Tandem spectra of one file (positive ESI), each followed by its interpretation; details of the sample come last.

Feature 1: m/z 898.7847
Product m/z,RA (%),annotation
81.0710,7,C6H9+
83.0864,5,C6H11+
95.0866,11,C7H11+
97.1023,6,C7H13+
109.1031,6,
120.0337,5,
121.1030,5,
123.1181,6,C9H15+
263.2409,8,
265.2557,16,
286.1073,5,C16H16NO4+
423.8353,6,
599.5120,15,
600.5099,6,
601.5188,100,C39H69O4+
603.5306,54,C39H71O4+
605.5544,11,C39H73O4+
Annotation: Likely formula C57H100O6 ([M+NH4]+, ion C57H104NO6+). RT 82 s.

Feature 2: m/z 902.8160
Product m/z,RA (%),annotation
83.0863,5,C6H11+
97.1025,6,C7H13+
123.1179,6,C9H15+
135.1180,8,C10H15+
265.2545,10,C18H33O+
265.7061,5,
266.0839,5,
376.7348,5,
409.0851,4,
601.5266,15,
602.5258,8,
603.5339,100,C39H71O4+
603.6316,6,
604.5414,9,
605.5590,20,
Annotation: Tentative composition C57H108NO6+. RT 83 s.

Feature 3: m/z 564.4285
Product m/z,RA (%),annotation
71.0863,7,C5H11+
102.9860,6,C3H3O2S+
120.9974,100,
122.0008,13,
193.0164,35,C6H9O5S+
194.0232,13,
209.8536,32,
Annotation: Composition C30H62NO6S+; not identified further. RT 84 s.

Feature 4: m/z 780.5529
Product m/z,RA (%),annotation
62.0594,4,
184.0768,100,C12H10NO+
185.0802,13,
240.7290,4,
587.9148,4,
Annotation: Likely formula C44H78NO8P ([M+H]+, ion C44H79NO8P+). Likely class: Glycerophospholipids. RT 250 s.

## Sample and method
Organism or sample type: Komagataella phaffii
Instrument: Q Exactive HF
Sample: method: HILIC iHILIC-P, positive mode, DDA, Q Exactive HF; material: yeast cells lipid extract
Dataset: Komagataella phaffii lipids iHILIC
